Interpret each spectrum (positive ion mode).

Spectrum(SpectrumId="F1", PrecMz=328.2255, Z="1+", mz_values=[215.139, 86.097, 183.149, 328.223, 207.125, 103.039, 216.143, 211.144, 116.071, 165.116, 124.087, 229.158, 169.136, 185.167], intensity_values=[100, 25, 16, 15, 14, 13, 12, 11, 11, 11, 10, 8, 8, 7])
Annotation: Ion C16H30N3O4+, likely [M+H]+ of C16H29N3O4; structure open. Retention time: 1.9 min.
Candidates for C16H29N3O4 [M+H]+, with the chance of each: Ile-Pro-Val, CCC(C)C(N)C(=O)N1CCCC1C(=O)NC(C(=O)O)C(C)C 0.45 | Leu-Pro-Val, CC(C)CC(N)C(=O)N1CCCC1C(=O)NC(C(=O)O)C(C)C 0.07 | other 0.48
Peak assignments: m/z 86.097 C5H12N+ | m/z 103.039 C4H7O3+ | m/z 116.071 C5H10NO2+ | m/z 124.087 C6H10N3+ | m/z 165.116 C10H15NO+• | m/z 183.149 C10H19N2O+ | m/z 207.125 C12H17NO2+• | m/z 211.144 C11H19N2O2+ | m/z 215.139 C10H19N2O3+ | m/z 328.223 precursor

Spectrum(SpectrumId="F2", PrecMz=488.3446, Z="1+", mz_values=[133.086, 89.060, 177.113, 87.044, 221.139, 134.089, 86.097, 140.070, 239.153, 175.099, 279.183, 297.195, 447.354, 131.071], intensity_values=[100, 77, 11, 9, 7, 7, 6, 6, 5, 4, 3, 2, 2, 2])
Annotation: Ion C22H50NO10+, likely [M+NH4]+ of C22H46O10; structure open. Retention time: 2.9 min.
Candidates for C22H46O10 [M+NH4]+, with the chance of each: CCCCC(O)COCCOCCOCCOCCOCCOCCOCCOCCO 0.17 | CC(C)CC(O)COCCOCCOCCOCCOCCOCCOCCOCCO 0.04 | CCC(C)C(O)COCCOCCOCCOCCOCCOCCOCCOCCO 0.04 | CCCCOCCOCCOCCOCCOCCOCCOCCOCCOCCO 0.04 | other 0.71
Peak assignments: m/z 87.044 C4H7O2+ | m/z 89.060 C4H9O2+ | m/z 133.086 C6H13O3+ | m/z 177.113 C8H17O4+ | m/z 221.139 C10H21O5+

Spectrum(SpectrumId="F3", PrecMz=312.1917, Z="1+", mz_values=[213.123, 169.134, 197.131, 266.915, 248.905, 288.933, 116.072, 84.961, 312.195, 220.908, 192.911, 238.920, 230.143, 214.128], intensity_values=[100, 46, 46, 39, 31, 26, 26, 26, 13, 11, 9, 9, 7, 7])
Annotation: Not annotated. Retention time: 0.9 min.

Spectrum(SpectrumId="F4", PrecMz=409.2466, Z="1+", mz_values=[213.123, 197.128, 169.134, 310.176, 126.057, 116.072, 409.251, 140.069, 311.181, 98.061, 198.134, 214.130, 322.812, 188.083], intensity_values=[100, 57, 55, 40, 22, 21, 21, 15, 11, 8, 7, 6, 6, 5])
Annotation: Ion C20H33N4O5+, likely [M+H]+ of C20H32N4O5; structure open. Retention time: 1.6 min.
Candidates for C20H32N4O5 [M+H]+, with the chance of each: CC(C)C(N)C(=O)N1CCCC1C(=O)N1CCCC1C(=O)N1CCCC1C(=O)O (in silico) 0.22 | other 0.78
Peak assignments: m/z 98.061 C5H8NO+ | m/z 140.069 C5H8N4O+• | m/z 169.134 C9H17N2O+ | m/z 188.083 C10H10N3O+ | m/z 197.128 C10H17N2O2+ | m/z 213.123 C10H17N2O3+ | m/z 310.176 C15H24N3O4+ (loss of C5H9NO)

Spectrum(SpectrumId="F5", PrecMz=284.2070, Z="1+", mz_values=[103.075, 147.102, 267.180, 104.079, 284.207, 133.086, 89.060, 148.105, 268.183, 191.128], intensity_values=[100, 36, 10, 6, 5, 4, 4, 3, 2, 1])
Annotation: Ion C12H30NO6+, likely [M+NH4]+ of C12H26O6; structure open. Class: Organooxygen compounds. Retention time: 2.2 min.
Candidates for C12H26O6 [M+NH4]+, with the chance of each: 2,5,8,11,14,17-Hexaoxaoctadecane, COCCOCCOCCOCCOCCOC 0.30 | COCCOCCOCCOCCOCCCO 0.13 | COCCOCCOCCOCCOCC(C)O 0.04 | other 0.53
Peak assignments: m/z 89.060 C4H9O2+ | m/z 103.075 C5H11O2+ | m/z 133.086 C6H13O3+ | m/z 147.102 C7H15O3+ | m/z 267.180 C12H27O6+ (loss of NH3) | m/z 284.207 precursor

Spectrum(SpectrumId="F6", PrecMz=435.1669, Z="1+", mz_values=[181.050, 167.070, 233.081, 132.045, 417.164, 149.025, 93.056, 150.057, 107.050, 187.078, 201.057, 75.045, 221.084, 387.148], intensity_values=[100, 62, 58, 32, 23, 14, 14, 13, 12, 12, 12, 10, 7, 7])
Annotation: Ion C22H27O9+, likely [M+H]+ of C22H26O9; structure open. Retention time: 2.9 min.
Candidates for C22H26O9 [M+H]+, with the chance of each: Ciwujiatone, COc1cc(C(=O)C2COC(c3cc(OC)c(O)c(OC)c3)C2CO)cc(OC)c1O 0.50 | other 0.50
Peak assignments: m/z 75.045 C3H7O2+ | m/z 93.056 C3H9O3+ | m/z 107.050 C7H7O+ | m/z 167.070 C9H11O3+ | m/z 181.050 C9H9O4+ | m/z 233.081 C13H13O4+

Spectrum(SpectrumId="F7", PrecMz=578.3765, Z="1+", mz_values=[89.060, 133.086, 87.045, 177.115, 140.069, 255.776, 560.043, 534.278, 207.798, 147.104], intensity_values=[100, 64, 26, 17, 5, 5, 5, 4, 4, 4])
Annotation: Ion C25H56NO13+, likely [M+NH4]+ of C25H52O13; structure open. Retention time: 2.5 min.
Candidates for C25H52O13 [M+NH4]+, with the chance of each: COCCOCCOCCOCCOCCOCCOCCOCCOCCOCCOCCOCCO 0.19 | CC(O)COCCOCCOCCOCCOCCOCCOCCOCCOCCOCCOCCO 0.11 | other 0.70
Peak assignments: m/z 87.045 C4H7O2+ | m/z 89.060 C4H9O2+ | m/z 133.086 C6H13O3+ | m/z 177.115 C11H15NO+•

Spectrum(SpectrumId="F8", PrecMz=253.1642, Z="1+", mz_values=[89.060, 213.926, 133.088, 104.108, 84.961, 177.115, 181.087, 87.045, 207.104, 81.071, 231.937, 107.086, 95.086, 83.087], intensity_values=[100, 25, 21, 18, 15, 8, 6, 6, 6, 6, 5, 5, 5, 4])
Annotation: Ion C11H25O6+, likely [M+H]+ of C11H24O6; structure open. Class: Organooxygen compounds. Retention time: 1.6 min.
Candidates for C11H24O6 [M+H]+, with the chance of each: 2,5,8,11,14-Pentaoxahexadecan-16-ol, COCCOCCOCCOCCOCCO 0.16 | other 0.84
Peak assignments: m/z 81.071 C6H9+ | m/z 83.087 C6H11+ | m/z 87.045 C4H7O2+ | m/z 89.060 C4H9O2+ | m/z 95.086 C7H11+ | m/z 107.086 C8H11+

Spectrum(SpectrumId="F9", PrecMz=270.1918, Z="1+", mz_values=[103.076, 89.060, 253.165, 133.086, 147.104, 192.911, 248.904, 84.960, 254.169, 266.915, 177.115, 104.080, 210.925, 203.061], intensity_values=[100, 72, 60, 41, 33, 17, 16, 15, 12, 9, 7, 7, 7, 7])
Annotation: Ion formula C11H28NO6+; adduct and structure open. Class: Organooxygen compounds. Retention time: 1.7 min.
Peak assignments: m/z 89.060 C4H9O2+ | m/z 103.076 C5H11O2+ | m/z 133.086 C6H13O3+ | m/z 253.165 C11H25O6+ (loss of NH3)

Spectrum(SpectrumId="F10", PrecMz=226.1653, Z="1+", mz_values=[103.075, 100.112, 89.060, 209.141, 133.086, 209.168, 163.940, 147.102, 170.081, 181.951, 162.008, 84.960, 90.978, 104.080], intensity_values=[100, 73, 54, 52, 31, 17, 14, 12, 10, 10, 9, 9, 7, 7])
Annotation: Ion formula C9H24NO5+; adduct and structure open. Retention time: 1.3 min.
Peak assignments: m/z 89.060 C4H9O2+ | m/z 103.075 C5H11O2+ | m/z 133.086 C6H13O3+ (loss of C3H11NO2) | m/z 147.102 C7H15O3+ (loss of C2H9NO2)

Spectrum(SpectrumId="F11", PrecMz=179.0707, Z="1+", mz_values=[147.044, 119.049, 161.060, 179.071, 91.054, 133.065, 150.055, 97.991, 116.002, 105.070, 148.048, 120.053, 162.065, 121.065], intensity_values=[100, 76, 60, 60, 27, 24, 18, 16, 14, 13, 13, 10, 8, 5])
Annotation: Level 3: C10H10O3 | [M+H]+ | Coniferyl aldehyde or isomer | C(C=O)=Cc1ccc(O)c(OC)c1. Retention time: 2.7 min.
Peak assignments: m/z 91.054 C7H7+ (loss of C3H4O3) | m/z 105.070 C8H9+ (loss of C2H2O3) | m/z 119.049 C8H7O+ (loss of C2H4O2) | m/z 133.065 C9H9O+ (loss of CH2O2) | m/z 147.044 C9H7O2+ (loss of CH4O) | m/z 161.060 C10H9O2+ (loss of H2O) | m/z 179.071 precursor

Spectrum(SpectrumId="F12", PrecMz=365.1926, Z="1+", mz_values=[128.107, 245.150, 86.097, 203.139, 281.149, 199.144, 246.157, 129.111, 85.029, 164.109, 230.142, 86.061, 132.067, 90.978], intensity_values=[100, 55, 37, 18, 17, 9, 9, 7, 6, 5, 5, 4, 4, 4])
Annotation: Ion C15H29N2O8+, likely [M+H]+ of C15H28N2O8; structure open. Retention time: 1.0 min.
Peak assignments: m/z 85.029 C4H5O2+ | m/z 86.061 C4H8NO+ | m/z 86.097 C5H12N+ | m/z 128.107 C7H14NO+ | m/z 199.144 C10H19N2O2+ | m/z 203.139 C9H19N2O3+ | m/z 245.150 C11H21N2O4+ | m/z 281.149 C14H21N2O4+ (loss of CH8O4)

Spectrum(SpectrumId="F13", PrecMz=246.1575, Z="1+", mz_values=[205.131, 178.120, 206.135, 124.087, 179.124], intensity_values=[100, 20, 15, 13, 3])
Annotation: No confident match or formula. Retention time: 2.9 min.

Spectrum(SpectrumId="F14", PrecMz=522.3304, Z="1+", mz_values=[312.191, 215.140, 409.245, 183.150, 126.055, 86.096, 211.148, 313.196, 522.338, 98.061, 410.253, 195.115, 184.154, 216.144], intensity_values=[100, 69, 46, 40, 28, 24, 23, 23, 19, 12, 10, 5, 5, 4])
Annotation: Ion C26H44N5O6+, likely [M+H]+ of C26H43N5O6; structure open. Retention time: 2.1 min.
Candidates for C26H43N5O6 [M+H]+, with the chance of each: CCC(C)C(N)C(=O)N1CCCC1C(=O)N1CCCC1C(=O)N1CCCC1C(=O)NC(C(=O)O)C(C)C (in silico) 0.08 | CC(C)CC(N)C(=O)N1CCCC1C(=O)N1CCCC1C(=O)N1CCCC1C(=O)NC(C(=O)O)C(C)C (in silico) 0.08 | other 0.84
Peak assignments: m/z 86.096 C5H12N+ | m/z 98.061 C5H8NO+ | m/z 126.055 C6H8NO2+ | m/z 183.150 C10H19N2O+ | m/z 211.148 C16H19+ | m/z 215.140 C10H19N2O3+ | m/z 312.191 C15H26N3O4+ | m/z 409.245 C20H33N4O5+

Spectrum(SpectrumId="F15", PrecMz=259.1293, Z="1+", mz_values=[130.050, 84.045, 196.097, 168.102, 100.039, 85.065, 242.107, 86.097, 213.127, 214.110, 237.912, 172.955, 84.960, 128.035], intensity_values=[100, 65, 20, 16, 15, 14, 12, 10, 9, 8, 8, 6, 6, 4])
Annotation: Ion C11H19N2O5+, likely [M+H]+ of C11H18N2O5; structure open. Class: Carboxylic acids and derivatives. Retention time: 2.2 min.
Peak assignments: m/z 84.045 C4H6NO+ | m/z 85.065 C5H9O+ | m/z 86.097 C5H12N+ | m/z 100.039 C4H6NO2+ | m/z 130.050 C5H8NO3+ | m/z 168.102 C9H14NO2+ (loss of C2H5NO3) | m/z 196.097 C10H14NO3+ (loss of CH5NO2)

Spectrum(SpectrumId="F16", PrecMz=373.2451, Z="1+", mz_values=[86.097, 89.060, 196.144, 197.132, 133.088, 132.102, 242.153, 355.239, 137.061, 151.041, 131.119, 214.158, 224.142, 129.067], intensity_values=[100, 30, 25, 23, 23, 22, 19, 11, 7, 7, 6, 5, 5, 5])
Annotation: Ion C17H33N4O5+, likely [M+H]+ of C17H32N4O5; structure open. Retention time: 2.2 min.
Peak assignments: m/z 86.097 C5H12N+ | m/z 132.102 C6H14NO2+ | m/z 137.061 C8H9O2+ | m/z 196.144 C10H18N3O+ | m/z 197.132 C15H17+ | m/z 214.158 C15H20N+ | m/z 224.142 C16H18N+ | m/z 242.153 C16H20NO+

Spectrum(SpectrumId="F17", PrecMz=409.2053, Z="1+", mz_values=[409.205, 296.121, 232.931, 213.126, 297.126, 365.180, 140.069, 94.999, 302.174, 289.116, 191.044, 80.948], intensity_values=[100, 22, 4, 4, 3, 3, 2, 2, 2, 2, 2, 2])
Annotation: Ion formula C17H30N4NaO6+; adduct and structure open. Retention time: 1.2 min.
Peak assignments: m/z 140.069 C5H8N4O+• | m/z 213.126 C13H18NaO+ | m/z 296.121 C11H19N3NaO5+ | m/z 409.205 precursor

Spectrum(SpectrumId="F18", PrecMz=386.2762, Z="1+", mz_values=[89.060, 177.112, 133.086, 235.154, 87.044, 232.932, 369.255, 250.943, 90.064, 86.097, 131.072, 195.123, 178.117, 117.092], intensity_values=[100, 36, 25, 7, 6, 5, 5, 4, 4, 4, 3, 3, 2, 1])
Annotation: Ion C17H40NO8+, likely [M+NH4]+ of C17H36O8; structure open. Class: Organooxygen compounds. Retention time: 2.5 min.
Candidates for C17H36O8 [M+NH4]+, with the chance of each: CC(O)COC(C)COC(C)COCCOCCOCCOCCO (in silico) 0.07 | CC(CO)OCC(C)OCC(C)OCCOCCOCCOCCO (in silico) 0.06 | other 0.87
Peak assignments: m/z 87.044 C4H7O2+ | m/z 89.060 C4H9O2+ | m/z 133.086 C6H13O3+ | m/z 177.112 C8H17O4+

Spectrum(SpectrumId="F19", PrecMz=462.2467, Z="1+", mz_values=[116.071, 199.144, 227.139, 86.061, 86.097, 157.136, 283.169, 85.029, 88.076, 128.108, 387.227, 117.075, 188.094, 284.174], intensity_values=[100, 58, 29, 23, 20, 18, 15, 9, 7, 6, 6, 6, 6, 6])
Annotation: Ion C20H36N3O9+, likely [M+H]+ of C20H35N3O9; structure open. Class: Carboxylic acids and derivatives. Retention time: 1.9 min.
Peak assignments: m/z 85.029 C4H5O2+ | m/z 86.061 C4H8NO+ | m/z 86.097 C5H12N+ | m/z 88.076 C4H10NO+ | m/z 116.071 C5H10NO2+ | m/z 199.144 C10H19N2O2+ | m/z 227.139 C11H19N2O3+ | m/z 283.169 C19H23O2+

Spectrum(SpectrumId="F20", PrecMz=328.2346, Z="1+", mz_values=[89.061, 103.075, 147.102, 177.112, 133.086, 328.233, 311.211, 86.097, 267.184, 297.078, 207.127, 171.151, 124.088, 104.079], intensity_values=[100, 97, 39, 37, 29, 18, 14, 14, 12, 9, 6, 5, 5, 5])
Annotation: Ion C14H34NO7+, likely [M+NH4]+ of C14H30O7; structure open. Class: Organooxygen compounds. Retention time: 2.2 min.
Candidates for C14H30O7 [M+NH4]+, with the chance of each: COCCOCCOCCOCCOCCOCCOC 0.16 | COCCOCCOCCOCCCOCCOCCO 0.08 | CCOCCOCCOCCOCCOCCOCCO 0.03 | other 0.73
Peak assignments: m/z 89.061 C4H9O2+ | m/z 103.075 C5H11O2+ | m/z 133.086 C6H13O3+ | m/z 147.102 C7H15O3+ | m/z 177.112 C8H17O4+ | m/z 328.233 precursor

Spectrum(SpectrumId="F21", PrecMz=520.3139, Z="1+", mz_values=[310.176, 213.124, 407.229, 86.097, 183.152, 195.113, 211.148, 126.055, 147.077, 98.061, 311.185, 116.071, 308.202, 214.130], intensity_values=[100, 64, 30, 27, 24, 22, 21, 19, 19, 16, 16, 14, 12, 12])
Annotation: Ion C26H42N5O6+, likely [M+H]+ of C26H41N5O6; structure open. Retention time: 1.9 min.
Candidates for C26H41N5O6 [M+H]+, with the chance of each: CCC(C)C(N)C(=O)N1CCCC1C(=O)N1CCCC1C(=O)N1CCCC1C(=O)N1CCCC1C(=O)O (in silico) 0.12 | CC(C)CC(N)C(=O)N1CCCC1C(=O)N1CCCC1C(=O)N1CCCC1C(=O)N1CCCC1C(=O)O (in silico) 0.08 | other 0.80
Peak assignments: m/z 86.097 C5H12N+ | m/z 98.061 C5H8NO+ | m/z 116.071 C5H10NO2+ | m/z 126.055 C6H8NO2+ | m/z 147.077 C5H11N2O3+ | m/z 195.113 C10H15N2O2+ | m/z 211.148 C16H19+ | m/z 213.124 C10H17N2O3+ | m/z 214.130 C8H16N5O2+ | m/z 308.202 C21H26NO+ | m/z 310.176 C15H24N3O4+ | m/z 407.229 C20H31N4O5+

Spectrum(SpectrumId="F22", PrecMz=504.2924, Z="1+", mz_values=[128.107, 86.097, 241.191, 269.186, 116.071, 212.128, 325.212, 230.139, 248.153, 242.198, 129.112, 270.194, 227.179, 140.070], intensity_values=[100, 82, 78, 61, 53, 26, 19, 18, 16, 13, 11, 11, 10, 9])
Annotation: Ion C23H42N3O9+, likely [M+H]+ of C23H41N3O9; structure open. Class: Carboxylic acids and derivatives. Retention time: 2.8 min.
Peak assignments: m/z 86.097 C5H12N+ | m/z 116.071 C5H10NO2+ | m/z 128.107 C7H14NO+ | m/z 140.070 C7H10NO2+ | m/z 212.128 C11H18NO3+ | m/z 227.179 C17H23+ | m/z 230.139 C11H20NO4+ | m/z 241.191 C13H25N2O2+ | m/z 248.153 C14H20N2O2+• | m/z 269.186 C14H25N2O3+ | m/z 325.212 C17H29N2O4+

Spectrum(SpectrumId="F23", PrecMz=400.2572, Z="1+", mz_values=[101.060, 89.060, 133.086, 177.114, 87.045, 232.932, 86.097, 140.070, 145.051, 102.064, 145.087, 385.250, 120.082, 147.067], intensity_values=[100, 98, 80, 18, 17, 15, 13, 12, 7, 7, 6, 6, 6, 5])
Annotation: Ion C17H38NO9+, likely [M+NH4]+ of C17H34O9; structure open. Retention time: 2.1 min.
Candidates for C17H34O9 [M+NH4]+, with the chance of each: OCCOCCOCCOCCOCCOCCOCCOCC1CO1 0.08 | CCC(=O)OCCOCCOCCOCCOCCOCCOCCO (in silico) 0.06 | CCOC(=O)CCOCCOCCOCCOCCOCCOCCO 0.04 | O=CCCOCCOCCOCCOCCOCCOCCOCCO (in silico) 0.04 | CC(=O)COCCOCCOCCOCCOCCOCCOCCO (in silico) 0.03 | other 0.75
Peak assignments: m/z 87.045 C4H7O2+ | m/z 89.060 C4H9O2+ | m/z 101.060 C5H9O2+ | m/z 133.086 C6H13O3+ | m/z 145.087 C7H13O3+ | m/z 177.114 C11H15NO+•

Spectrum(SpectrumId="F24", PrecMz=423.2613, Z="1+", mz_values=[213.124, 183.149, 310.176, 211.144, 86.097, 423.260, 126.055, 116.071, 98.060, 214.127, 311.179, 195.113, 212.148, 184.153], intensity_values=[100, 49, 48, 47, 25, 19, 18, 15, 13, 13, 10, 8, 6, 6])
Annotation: Ion C21H35N4O5+, likely [M+H]+ of C21H34N4O5; structure open. Class: Polypeptides. Retention time: 1.6 min.
Candidates for C21H34N4O5 [M+H]+, with the chance of each: CC(C)CC(N)C(=O)N1CCCC1C(=O)N1CCCC1C(=O)N1CCCC1C(=O)O (in silico) 0.12 | CCC(C)C(N)C(=O)N1CCCC1C(=O)N1CCCC1C(=O)N1CCCC1C(=O)O (in silico) 0.09 | other 0.79
Peak assignments: m/z 86.097 C5H12N+ | m/z 98.060 C5H8NO+ | m/z 116.071 C5H10NO2+ | m/z 126.055 C6H8NO2+ | m/z 183.149 C10H19N2O+ | m/z 195.113 C10H15N2O2+ | m/z 211.144 C11H19N2O2+ | m/z 213.124 C10H17N2O3+ | m/z 310.176 C15H24N3O4+ | m/z 423.260 precursor

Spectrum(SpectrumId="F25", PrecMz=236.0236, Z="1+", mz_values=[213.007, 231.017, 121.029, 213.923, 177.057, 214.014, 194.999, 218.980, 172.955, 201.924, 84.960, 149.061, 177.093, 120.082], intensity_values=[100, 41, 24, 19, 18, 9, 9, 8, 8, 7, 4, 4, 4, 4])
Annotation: No confident match or formula. Retention time: 1.4 min.

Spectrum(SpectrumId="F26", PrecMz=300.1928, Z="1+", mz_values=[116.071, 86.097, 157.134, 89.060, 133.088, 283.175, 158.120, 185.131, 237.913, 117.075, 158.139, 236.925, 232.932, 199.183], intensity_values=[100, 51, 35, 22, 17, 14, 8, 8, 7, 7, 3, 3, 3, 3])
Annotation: Ion C14H26N3O4+, likely [M+H]+ of C14H25N3O4; structure open. Retention time: 1.6 min.
Candidates for C14H25N3O4 [M+H]+, with the chance of each: Ala-Ile-Pro, CCC(C)C(NC(=O)C(C)N)C(=O)N1CCCC1C(=O)O 0.07 | Leu-Ala-Pro, CC(C)CC(N)C(=O)NC(C)C(=O)N1CCCC1C(=O)O 0.07 | Ala-Leu-Pro, CC(C)CC(NC(=O)C(C)N)C(=O)N1CCCC1C(=O)O 0.03 | Ile-Ala-Pro, CCC(C)C(N)C(=O)NC(C)C(=O)N1CCCC1C(=O)O 0.03 | other 0.80
Peak assignments: m/z 86.097 C5H12N+ | m/z 116.071 C5H10NO2+ | m/z 157.134 C8H17N2O+

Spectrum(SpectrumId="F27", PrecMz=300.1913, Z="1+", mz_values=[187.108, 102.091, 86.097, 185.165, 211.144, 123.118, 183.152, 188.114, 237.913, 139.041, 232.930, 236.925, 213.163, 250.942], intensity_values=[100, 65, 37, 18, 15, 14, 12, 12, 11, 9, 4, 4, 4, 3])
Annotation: Ion C14H26N3O4+, likely [M+H]+ of C14H25N3O4; structure open. Retention time: 0.8 min.
Candidates for C14H25N3O4 [M+H]+, with the chance of each: Ile-Pro-Ala, CCC(C)C(N)C(=O)N1CCCC1C(=O)NC(C)C(=O)O 0.17 | Leu-Pro-Ala, CC(C)CC(N)C(=O)N1CCCC1C(=O)NC(C)C(=O)O 0.03 | other 0.80
Peak assignments: m/z 86.097 C5H12N+ | m/z 102.091 C5H12NO+ | m/z 185.165 C10H21N2O+ | m/z 187.108 C8H15N2O3+ | m/z 211.144 C11H19N2O2+ (loss of C3H7NO2)

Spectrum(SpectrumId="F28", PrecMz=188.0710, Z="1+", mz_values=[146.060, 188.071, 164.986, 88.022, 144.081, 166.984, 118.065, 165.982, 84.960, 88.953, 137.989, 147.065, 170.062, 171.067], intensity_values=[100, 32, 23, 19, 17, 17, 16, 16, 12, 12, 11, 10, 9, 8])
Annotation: Ion formula C11H10NO2+; adduct and structure open. Retention time: 1.0 min.
Peak assignments: m/z 118.065 C8H8N+ (loss of C3H2O2) | m/z 144.081 C10H10N+ (loss of CO2) | m/z 146.060 C9H8NO+ (loss of C2H2O) | m/z 188.071 precursor

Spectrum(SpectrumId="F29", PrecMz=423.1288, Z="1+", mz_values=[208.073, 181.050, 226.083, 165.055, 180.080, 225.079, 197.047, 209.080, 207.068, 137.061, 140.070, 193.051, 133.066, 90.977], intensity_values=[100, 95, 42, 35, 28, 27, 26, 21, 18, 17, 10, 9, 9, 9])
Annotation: Ion C20H23O10+, likely [M+H]+ of C20H22O10; structure open. Retention time: 2.8 min.
Candidates for C20H22O10 [M+H]+, with the chance of each: COc1cc(C(=O)C(CO)Oc2c(OC)cc(C(=O)O)cc2OC)cc(OC)c1O 0.47 | other 0.53
Peak assignments: m/z 137.061 C8H9O2+ | m/z 165.055 C9H9O3+ | m/z 181.050 C9H9O4+ | m/z 208.073 C11H12O4+• | m/z 209.080 C11H13O4+ | m/z 226.083 C11H14O5+•

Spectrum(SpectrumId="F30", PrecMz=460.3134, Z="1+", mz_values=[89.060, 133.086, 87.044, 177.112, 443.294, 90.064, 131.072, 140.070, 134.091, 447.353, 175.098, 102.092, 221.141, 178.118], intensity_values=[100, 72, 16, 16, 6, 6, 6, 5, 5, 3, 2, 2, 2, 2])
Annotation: Ion C20H46NO10+, likely [M+NH4]+ of C20H42O10; structure open. Class: Organooxygen compounds. Retention time: 2.5 min.
Candidates for C20H42O10 [M+NH4]+, with the chance of each: OCCOCCOCCOCCOCCCCOCCOCCOCCOCCO 0.48 | PEG-10EO, CCOCCOCCOCCOCCOCCOCCOCCOCCOCCO 0.08 | other 0.44
Peak assignments: m/z 87.044 C4H7O2+ | m/z 89.060 C4H9O2+ | m/z 133.086 C6H13O3+ | m/z 177.112 C8H17O4+

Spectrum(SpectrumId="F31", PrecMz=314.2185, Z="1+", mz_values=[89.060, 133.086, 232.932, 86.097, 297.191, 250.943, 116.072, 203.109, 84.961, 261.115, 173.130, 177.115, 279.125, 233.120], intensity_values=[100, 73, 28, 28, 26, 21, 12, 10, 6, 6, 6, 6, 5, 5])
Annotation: Ion formula C13H32NO7+; adduct and structure open. Retention time: 1.9 min.
Peak assignments: m/z 89.060 C4H9O2+ | m/z 133.086 C6H13O3+ | m/z 297.191 C13H29O7+ (loss of NH3)

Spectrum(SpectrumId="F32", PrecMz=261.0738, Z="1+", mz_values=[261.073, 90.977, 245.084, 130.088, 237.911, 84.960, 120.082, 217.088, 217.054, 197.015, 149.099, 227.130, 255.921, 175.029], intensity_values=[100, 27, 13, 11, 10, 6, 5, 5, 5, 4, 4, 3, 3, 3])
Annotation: Not annotated. Retention time: 2.2 min.

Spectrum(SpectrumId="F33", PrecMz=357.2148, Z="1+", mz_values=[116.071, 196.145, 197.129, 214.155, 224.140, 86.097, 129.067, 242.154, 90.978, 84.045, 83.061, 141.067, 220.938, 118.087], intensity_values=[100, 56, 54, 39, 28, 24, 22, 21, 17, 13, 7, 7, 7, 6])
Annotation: Ion C16H29N4O5+, likely [M+H]+ of C16H28N4O5; structure open. Class: Carboxylic acids and derivatives. Retention time: 1.6 min.
Candidates for C16H28N4O5 [M+H]+, with the chance of each: Gln-Leu-Pro, CC(C)CC(NC(=O)C(N)CCC(N)=O)C(=O)N1CCCC1C(=O)O 0.46 | Gln-Ile-Pro, CCC(C)C(NC(=O)C(N)CCC(N)=O)C(=O)N1CCCC1C(=O)O 0.12 | other 0.42
Peak assignments: m/z 83.061 C4H7N2+ | m/z 84.045 C4H6NO+ | m/z 86.097 C5H12N+ | m/z 116.071 C5H10NO2+ | m/z 118.087 C5H12NO2+ | m/z 196.145 C10H18N3O+ | m/z 197.129 C10H17N2O2+ | m/z 214.155 C10H20N3O2+ | m/z 224.140 C11H18N3O2+ | m/z 242.154 C14H18N4+•

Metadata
Organism: Zea mays
Mass spectrometer: Q-Exactive
Preparation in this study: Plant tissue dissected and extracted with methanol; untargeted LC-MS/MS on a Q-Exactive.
Sample: material: corn plant tissue; treatment: untreated control; extract: methanol
Dataset: Corn-Bacillus Interaction V
Tags: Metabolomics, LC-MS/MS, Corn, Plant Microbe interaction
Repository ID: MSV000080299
